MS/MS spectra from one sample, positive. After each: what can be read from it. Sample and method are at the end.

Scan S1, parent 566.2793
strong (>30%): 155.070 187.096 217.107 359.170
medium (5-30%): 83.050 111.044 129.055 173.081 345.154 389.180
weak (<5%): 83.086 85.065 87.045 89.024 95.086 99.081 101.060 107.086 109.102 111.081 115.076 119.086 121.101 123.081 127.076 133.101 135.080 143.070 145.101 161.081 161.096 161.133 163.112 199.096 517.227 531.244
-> C25H44NO13+; most likely C25H40O13 as [M+NH4]+. No structure assigned. Confidence 0.99. RT 493 s.
Assigned peaks: m/z 531.244 C25H39O12+ (loss of H2O + NH3) | m/z 389.180 C18H29O9+ | m/z 359.170 C17H27O8+ | m/z 345.154 C16H25O8+ | m/z 217.107 C10H17O5+ | m/z 187.096 C9H15O4+ | m/z 173.081 C8H13O4+ | m/z 155.070 C8H11O3+ | m/z 129.055 C6H9O3+ | m/z 111.044 C6H7O2+ | m/z 83.050 C5H7O+

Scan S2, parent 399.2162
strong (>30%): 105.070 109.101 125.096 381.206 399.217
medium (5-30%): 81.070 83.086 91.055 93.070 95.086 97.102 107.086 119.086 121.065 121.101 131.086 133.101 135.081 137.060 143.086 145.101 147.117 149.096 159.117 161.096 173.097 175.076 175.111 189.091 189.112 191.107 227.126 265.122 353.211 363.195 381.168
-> Composition C24H31O5+; not identified further. Confidence 0.99. RT 502 s.
Assigned peaks: m/z 399.217 C24H31O5+ (precursor) | m/z 381.206 C24H29O4+ (loss of H2O) | m/z 363.195 C24H27O3+ (loss of 2 H2O) | m/z 353.211 C23H29O3+ (loss of CH2O2) | m/z 265.122 C18H17O2+ | m/z 191.107 C12H15O2+ | m/z 189.112 C9H17O4+ | m/z 189.091 C12H13O2+ | m/z 175.111 C12H15O+ | m/z 175.076 C11H11O2+ | m/z 173.097 C12H13O+ | m/z 161.096 C11H13O+ | m/z 159.117 C12H15+ | m/z 149.096 C10H13O+ | m/z 147.117 C11H15+ | m/z 145.101 C11H13+ | m/z 143.086 C11H11+ | m/z 137.060 C8H9O2+ | m/z 135.081 C9H11O+ | m/z 133.101 C10H13+ | m/z 131.086 C10H11+ | m/z 125.096 C8H13O+ | m/z 121.101 C9H13+ | m/z 121.065 C8H9O+ | m/z 119.086 C9H11+ | m/z 109.101 C8H13+ | m/z 107.086 C8H11+ | m/z 105.070 C8H9+ | m/z 97.102 C7H13+ | m/z 95.086 C7H11+ | m/z 93.070 C7H9+ | m/z 91.055 C7H7+ | m/z 83.086 C6H11+ | m/z 81.070 C6H9+

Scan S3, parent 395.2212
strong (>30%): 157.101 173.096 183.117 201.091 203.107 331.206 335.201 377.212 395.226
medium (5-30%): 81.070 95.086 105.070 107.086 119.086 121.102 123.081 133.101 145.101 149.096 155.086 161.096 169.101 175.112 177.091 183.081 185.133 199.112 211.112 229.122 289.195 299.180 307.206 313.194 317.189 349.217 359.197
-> Composition C25H31O4+; not identified further. Confidence 0.99. RT 495 s.
Assigned peaks: m/z 395.226 C25H31O4+ (precursor) | m/z 377.212 C25H29O3+ (loss of H2O) | m/z 349.217 C24H29O2+ (loss of CH2O2) | m/z 335.201 C23H27O2+ (loss of C2H4O2) | m/z 331.206 C24H27O+ (loss of CH2O2 + H2O) | m/z 307.206 C22H27O+ (loss of C3H4O3) | m/z 299.180 C23H23+ (loss of C2H8O4) | m/z 289.195 C22H25+ | m/z 211.112 C15H15O+ | m/z 203.107 C13H15O2+ | m/z 201.091 C13H13O2+ | m/z 199.112 C14H15O+ | m/z 185.133 C14H17+ | m/z 183.117 C14H15+ | m/z 183.081 C13H11O+ | m/z 177.091 C11H13O2+ | m/z 175.112 C12H15O+ | m/z 173.096 C12H13O+ | m/z 169.101 C13H13+ | m/z 161.096 C11H13O+ | m/z 157.101 C12H13+ | m/z 155.086 C12H11+ | m/z 149.096 C10H13O+ | m/z 145.101 C11H13+ | m/z 133.101 C10H13+ | m/z 123.081 C8H11O+ | m/z 121.102 C9H13+ | m/z 119.086 C9H11+ | m/z 107.086 C8H11+ | m/z 105.070 C8H9+ | m/z 95.086 C7H11+ | m/z 81.070 C6H9+

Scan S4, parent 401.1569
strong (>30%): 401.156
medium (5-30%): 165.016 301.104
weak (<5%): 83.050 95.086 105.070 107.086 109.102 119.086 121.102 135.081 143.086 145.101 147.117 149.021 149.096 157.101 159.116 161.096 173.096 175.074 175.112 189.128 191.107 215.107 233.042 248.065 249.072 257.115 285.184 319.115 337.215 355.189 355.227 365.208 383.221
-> C20H26NaO7+; most likely C20H26O7 as [M+Na]+. No structure assigned. Confidence 0.96. RT 513 s.
Assigned peaks: m/z 401.156 C20H26NaO7+ (precursor) | m/z 319.115 C15H20NaO6+ (loss of C5H6O) | m/z 301.104 C15H18NaO5+ | m/z 257.115 C14H18NaO3+ | m/z 233.042 C10H10NaO5+ | m/z 165.016 C6H6NaO4+
Candidates for C20H26O7 [M+Na]+, with the chance of each: CC=C(C)C(=O)OC(C1=C(C)C(=O)OC1O)C1(C)C(C)CCC2OC21C=O: 20% | CC(C)=CC(=O)OC(C1=C(C)C(=O)OC1O)C1(C)C(C)CCC2OC21C=O: 16% | CC(C)=CC(=O)OC(C1=C(C)C(=O)OC1O)C1(C)C(C(=O)O)=CCCC1C: 8% | CC=C(C)C(=O)OC(C1=C(C)C(=O)OC1O)C1(C)C(=CO)C(=O)CCC1C: 7% | CC(C)=CC(=O)OC(C1=C(C)C(=O)OC1O)C1(C)C(=CO)C(=O)CCC1C: 6% | none of these: 43%

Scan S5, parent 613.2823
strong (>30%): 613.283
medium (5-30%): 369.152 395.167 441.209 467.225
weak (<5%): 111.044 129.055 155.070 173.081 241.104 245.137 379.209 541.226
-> C28H46NaO13+; most likely C28H46O13 as [M+Na]+. No structure assigned. Confidence 0.90. RT 497 s.
Assigned peaks: m/z 613.283 C28H46NaO13+ (precursor) | m/z 541.226 C24H38NaO12+ (loss of C4H8O) | m/z 467.225 C22H36NaO9+ | m/z 441.209 C20H34NaO9+ | m/z 395.167 C18H28NaO8+ | m/z 379.209 C19H32NaO6+ | m/z 369.152 C16H26NaO8+ | m/z 245.137 C10H22NaO5+ | m/z 241.104 C10H18NaO5+ | m/z 173.081 C8H13O4+ | m/z 155.070 C8H11O3+ | m/z 129.055 C6H9O3+ | m/z 111.044 C6H7O2+

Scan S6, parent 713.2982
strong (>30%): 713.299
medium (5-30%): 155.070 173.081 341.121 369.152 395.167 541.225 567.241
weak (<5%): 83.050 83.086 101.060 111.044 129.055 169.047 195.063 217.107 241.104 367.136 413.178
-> C32H50NaO16+; most likely C32H50O16 as [M+Na]+. No structure assigned. Class: Carboxylic acids and derivatives. This ion alone may not settle the call. Confidence 0.91. RT 524 s.
Assigned peaks: m/z 713.299 C32H50NaO16+ (precursor) | m/z 567.241 C26H40NaO12+ | m/z 541.225 C24H38NaO12+ | m/z 413.178 C18H30NaO9+ | m/z 395.167 C18H28NaO8+ | m/z 369.152 C16H26NaO8+ | m/z 367.136 C16H24NaO8+ | m/z 341.121 C14H22NaO8+ | m/z 195.063 C8H12NaO4+ | m/z 173.081 C8H13O4+ | m/z 169.047 C6H10NaO4+ | m/z 155.070 C8H11O3+ | m/z 129.055 C6H9O3+ | m/z 111.044 C6H7O2+ | m/z 83.050 C5H7O+

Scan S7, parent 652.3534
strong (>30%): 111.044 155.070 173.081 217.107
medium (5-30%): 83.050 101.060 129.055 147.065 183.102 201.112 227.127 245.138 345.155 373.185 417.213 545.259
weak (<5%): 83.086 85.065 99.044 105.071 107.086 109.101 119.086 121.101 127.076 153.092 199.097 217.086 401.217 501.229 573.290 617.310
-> C30H54NO14+; most likely C30H50O14 as [M+NH4]+. No structure assigned. Confidence 0.92. RT 500 s.
Assigned peaks: m/z 417.213 C20H33O9+ | m/z 373.185 C18H29O8+ | m/z 345.155 C16H25O8+ | m/z 245.138 C12H21O5+ | m/z 227.127 C12H19O4+ | m/z 217.107 C10H17O5+ | m/z 201.112 C10H17O4+ | m/z 183.102 C10H15O3+ | m/z 173.081 C8H13O4+ | m/z 155.070 C8H11O3+ | m/z 147.065 C6H11O4+ | m/z 129.055 C6H9O3+ | m/z 111.044 C6H7O2+ | m/z 101.060 C5H9O2+ | m/z 83.050 C5H7O+

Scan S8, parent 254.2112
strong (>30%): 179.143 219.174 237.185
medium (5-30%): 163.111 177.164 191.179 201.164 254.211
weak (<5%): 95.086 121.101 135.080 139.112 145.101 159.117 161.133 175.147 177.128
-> Composition C15H28NO2+; not identified further. Confidence 1.00. RT 503 s.
Assigned peaks: m/z 254.211 C15H28NO2+ (precursor) | m/z 237.185 C15H25O2+ (loss of NH3) | m/z 219.174 C15H23O+ (loss of H2O + NH3) | m/z 201.164 C15H21+ (loss of 2 H2O + NH3) | m/z 191.179 C14H23+ (loss of CH5NO2) | m/z 179.143 C12H19O+ (loss of C3H9NO) | m/z 177.164 C13H21+ (loss of C2H7NO2)

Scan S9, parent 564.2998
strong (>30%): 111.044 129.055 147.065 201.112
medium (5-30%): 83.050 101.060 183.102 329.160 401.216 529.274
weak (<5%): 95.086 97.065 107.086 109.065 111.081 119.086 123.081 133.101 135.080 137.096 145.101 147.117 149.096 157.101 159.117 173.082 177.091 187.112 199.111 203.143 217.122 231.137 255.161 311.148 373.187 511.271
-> C26H46NO12+; most likely C26H42O12 as [M+NH4]+. No structure assigned. Class: Carboxylic acids and derivatives. Confidence 0.96. RT 510 s.
Assigned peaks: m/z 329.160 C16H25O7+ | m/z 201.112 C10H17O4+ | m/z 183.102 C10H15O3+ | m/z 147.065 C6H11O4+ | m/z 129.055 C6H9O3+ | m/z 119.086 C9H11+ | m/z 111.044 C6H7O2+ | m/z 101.060 C5H9O2+ | m/z 83.050 C5H7O+
Candidates for C26H42O12 [M+NH4]+, with the chance of each: O=C(O)CCCCC(=O)OCCCCOC(=O)CCCCC(=O)OCCCCOC(=O)CCCCC(=O)O (in silico): 18% | none of these: 82%

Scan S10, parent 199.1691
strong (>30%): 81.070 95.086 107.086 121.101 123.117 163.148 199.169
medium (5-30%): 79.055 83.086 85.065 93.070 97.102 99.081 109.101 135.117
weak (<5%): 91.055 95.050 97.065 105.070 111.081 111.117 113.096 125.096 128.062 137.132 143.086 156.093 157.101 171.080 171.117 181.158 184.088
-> Composition C12H23O2+; not identified further. Possibly formed in the source. Confidence 1.00. RT 504 s.
Assigned peaks: m/z 199.169 C12H23O2+ (precursor) | m/z 163.148 C12H19+ (loss of 2 H2O) | m/z 137.132 C10H17+ (loss of C2H6O2) | m/z 135.117 C10H15+ (loss of C2H8O2) | m/z 123.117 C9H15+ (loss of C3H8O2) | m/z 121.101 C9H13+ (loss of C3H10O2) | m/z 109.101 C8H13+ (loss of C4H10O2) | m/z 107.086 C8H11+ (loss of C4H12O2) | m/z 99.081 C6H11O+ | m/z 97.102 C7H13+ | m/z 95.086 C7H11+ | m/z 93.070 C7H9+ | m/z 85.065 C5H9O+ | m/z 83.086 C6H11+ | m/z 81.070 C6H9+ | m/z 79.055 C6H7+

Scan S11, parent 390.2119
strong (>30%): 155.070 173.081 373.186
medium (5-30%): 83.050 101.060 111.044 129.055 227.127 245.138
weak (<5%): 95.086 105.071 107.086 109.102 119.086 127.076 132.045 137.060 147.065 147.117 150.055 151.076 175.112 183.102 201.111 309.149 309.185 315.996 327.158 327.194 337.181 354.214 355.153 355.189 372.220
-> C18H32NO8+; most likely C18H28O8 as [M+NH4]+. No structure assigned. Class: Carboxylic acids and derivatives. Confidence 1.00. RT 505 s.
Assigned peaks: m/z 373.186 C18H29O8+ (loss of NH3) | m/z 173.081 C8H13O4+ | m/z 155.070 C8H11O3+ | m/z 147.065 C6H11O4+ | m/z 129.055 C6H9O3+ | m/z 111.044 C6H7O2+ | m/z 101.060 C5H9O2+ | m/z 83.050 C5H7O+
Candidates for C18H28O8 [M+NH4]+, with the chance of each: O=C1CCCCC(=O)OCCOC(=O)CCCCC(=O)OCCCCO1 (in silico): 11% | none of these: 89%

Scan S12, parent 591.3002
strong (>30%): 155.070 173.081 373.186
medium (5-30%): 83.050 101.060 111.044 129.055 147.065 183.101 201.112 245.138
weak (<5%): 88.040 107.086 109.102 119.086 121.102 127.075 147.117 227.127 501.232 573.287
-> C28H47O13+; most likely C28H46O13 as [M+H]+. No structure assigned. Class: Carboxylic acids and derivatives. Confidence 0.92. RT 497 s.
Assigned peaks: m/z 373.186 C18H29O8+ | m/z 245.138 C12H21O5+ | m/z 201.112 C10H17O4+ | m/z 183.101 C10H15O3+ | m/z 173.081 C8H13O4+ | m/z 155.070 C8H11O3+ | m/z 147.065 C6H11O4+ | m/z 129.055 C6H9O3+ | m/z 111.044 C6H7O2+ | m/z 101.060 C5H9O2+ | m/z 83.050 C5H7O+

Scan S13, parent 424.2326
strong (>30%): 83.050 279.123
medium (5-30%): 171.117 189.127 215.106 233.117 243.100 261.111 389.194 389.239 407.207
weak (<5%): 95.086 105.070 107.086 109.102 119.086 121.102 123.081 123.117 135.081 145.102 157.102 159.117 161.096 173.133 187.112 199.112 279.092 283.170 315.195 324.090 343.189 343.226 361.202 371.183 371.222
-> C22H34NO7+; most likely C22H30O7 as [M+NH4]+. No structure assigned. Confidence 0.97. RT 512 s.
Assigned peaks: m/z 407.207 C22H31O7+ (loss of NH3) | m/z 279.123 C15H19O5+ | m/z 233.117 C14H17O3+ | m/z 215.106 C14H15O2+ | m/z 189.127 C13H17O+ | m/z 171.117 C13H15+ | m/z 159.117 C12H15+ | m/z 119.086 C9H11+ | m/z 83.050 C5H7O+

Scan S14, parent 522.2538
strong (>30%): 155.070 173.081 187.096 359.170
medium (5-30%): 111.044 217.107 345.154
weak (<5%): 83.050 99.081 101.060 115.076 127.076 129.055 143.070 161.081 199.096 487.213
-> C23H40NO12+; most likely C23H36O12 as [M+NH4]+. No structure assigned. Class: Carboxylic acids and derivatives. Confidence 0.94. RT 490 s.
Assigned peaks: m/z 359.170 C17H27O8+ | m/z 345.154 C16H25O8+ | m/z 217.107 C10H17O5+ | m/z 187.096 C9H15O4+ | m/z 173.081 C8H13O4+ | m/z 155.070 C8H11O3+ | m/z 129.055 C6H9O3+ | m/z 111.044 C6H7O2+ | m/z 83.050 C5H7O+

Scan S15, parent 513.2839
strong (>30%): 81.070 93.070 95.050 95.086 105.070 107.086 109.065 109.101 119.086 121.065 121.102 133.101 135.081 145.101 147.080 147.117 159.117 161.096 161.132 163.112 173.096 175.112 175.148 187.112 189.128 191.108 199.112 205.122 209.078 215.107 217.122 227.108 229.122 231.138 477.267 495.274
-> Composition C30H41O7+; not identified further. Confidence 1.00. RT 522 s.
Assigned peaks: m/z 495.274 C30H39O6+ (loss of H2O) | m/z 231.138 C15H19O2+ | m/z 229.122 C15H17O2+ | m/z 227.108 C15H15O2+ | m/z 217.122 C14H17O2+ | m/z 215.107 C14H15O2+ | m/z 205.122 C13H17O2+ | m/z 199.112 C14H15O+ | m/z 191.108 C12H15O2+ | m/z 189.128 C13H17O+ | m/z 187.112 C13H15O+ | m/z 175.148 C13H19+ | m/z 175.112 C12H15O+ | m/z 173.096 C12H13O+ | m/z 163.112 C11H15O+ | m/z 161.132 C12H17+ | m/z 161.096 C11H13O+ | m/z 159.117 C12H15+ | m/z 147.117 C11H15+ | m/z 147.080 C10H11O+ | m/z 145.101 C11H13+ | m/z 135.081 C9H11O+ | m/z 133.101 C10H13+ | m/z 121.102 C9H13+ | m/z 121.065 C8H9O+ | m/z 119.086 C9H11+ | m/z 109.101 C8H13+ | m/z 109.065 C7H9O+ | m/z 107.086 C8H11+ | m/z 105.070 C8H9+ | m/z 95.086 C7H11+ | m/z 95.050 C6H7O+ | m/z 93.070 C7H9+ | m/z 81.070 C6H9+

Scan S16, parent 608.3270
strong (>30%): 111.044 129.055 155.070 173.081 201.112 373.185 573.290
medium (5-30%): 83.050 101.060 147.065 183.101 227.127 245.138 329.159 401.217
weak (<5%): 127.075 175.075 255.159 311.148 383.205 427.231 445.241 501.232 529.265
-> C28H50NO13+; most likely C28H46O13 as [M+NH4]+. No structure assigned. Class: Carboxylic acids and derivatives. Confidence 0.98. RT 508 s.
Assigned peaks: m/z 573.290 C28H45O12+ (loss of H2O + NH3) | m/z 401.217 C20H33O8+ | m/z 373.185 C18H29O8+ | m/z 329.159 C16H25O7+ | m/z 245.138 C12H21O5+ | m/z 227.127 C12H19O4+ | m/z 201.112 C10H17O4+ | m/z 183.101 C10H15O3+ | m/z 173.081 C8H13O4+ | m/z 155.070 C8H11O3+ | m/z 147.065 C6H11O4+ | m/z 129.055 C6H9O3+ | m/z 111.044 C6H7O2+ | m/z 101.060 C5H9O2+ | m/z 83.050 C5H7O+
Candidates for C28H46O13 [M+NH4]+, with the chance of each: O=C(O)CCCCC(=O)OCCCCOC(=O)CCCCC(=O)OCCCCOC(=O)CCCCC(=O)OCCO (in silico): 19% | none of these: 81%

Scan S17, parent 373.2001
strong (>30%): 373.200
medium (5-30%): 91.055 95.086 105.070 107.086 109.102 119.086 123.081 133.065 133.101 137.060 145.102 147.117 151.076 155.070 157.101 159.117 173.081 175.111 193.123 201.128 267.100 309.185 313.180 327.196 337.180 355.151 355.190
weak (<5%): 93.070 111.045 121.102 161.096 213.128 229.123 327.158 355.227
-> Composition C22H29O5+; not identified further. Confidence 0.99. RT 499 s.
Assigned peaks: m/z 373.200 C22H29O5+ (precursor) | m/z 355.190 C22H27O4+ (loss of H2O) | m/z 337.180 C22H25O3+ (loss of 2 H2O) | m/z 327.196 C21H27O3+ (loss of CH2O2) | m/z 313.180 C20H25O3+ (loss of C2H4O2) | m/z 309.185 C21H25O2+ (loss of CH2O2 + H2O) | m/z 229.123 C15H17O2+ | m/z 213.128 C15H17O+ | m/z 201.128 C14H17O+ | m/z 193.123 C12H17O2+ | m/z 175.111 C12H15O+ | m/z 173.081 C8H13O4+ | m/z 161.096 C11H13O+ | m/z 159.117 C12H15+ | m/z 157.101 C12H13+ | m/z 155.070 C8H11O3+ | m/z 151.076 C9H11O2+ | m/z 147.117 C11H15+ | m/z 145.102 C11H13+ | m/z 137.060 C8H9O2+ | m/z 133.101 C10H13+ | m/z 133.065 C9H9O+ | m/z 123.081 C8H11O+ | m/z 121.102 C9H13+ | m/z 119.086 C9H11+ | m/z 111.045 C6H7O2+ | m/z 109.102 C8H13+ | m/z 107.086 C8H11+ | m/z 105.070 C8H9+ | m/z 95.086 C7H11+ | m/z 93.070 C7H9+ | m/z 91.055 C7H7+

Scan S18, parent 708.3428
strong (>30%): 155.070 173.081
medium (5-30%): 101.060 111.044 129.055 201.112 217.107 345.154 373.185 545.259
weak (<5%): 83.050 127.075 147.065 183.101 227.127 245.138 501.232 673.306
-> C32H54NO16+; most likely C32H50O16 as [M+NH4]+. No structure assigned. Class: Carboxylic acids and derivatives. Confidence 0.98. RT 523 s.
Assigned peaks: m/z 545.259 C26H41O12+ | m/z 373.185 C18H29O8+ | m/z 345.154 C16H25O8+ | m/z 217.107 C10H17O5+ | m/z 201.112 C10H17O4+ | m/z 173.081 C8H13O4+ | m/z 155.070 C8H11O3+ | m/z 129.055 C6H9O3+ | m/z 111.044 C6H7O2+ | m/z 101.060 C5H9O2+

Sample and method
Source given for the study: environmental samples
MS platform: Q Exactive
Preparation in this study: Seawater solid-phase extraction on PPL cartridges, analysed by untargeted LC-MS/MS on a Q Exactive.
This injection: material: coastal sea water DOM; extract: PPL solid-phase extraction
Dataset: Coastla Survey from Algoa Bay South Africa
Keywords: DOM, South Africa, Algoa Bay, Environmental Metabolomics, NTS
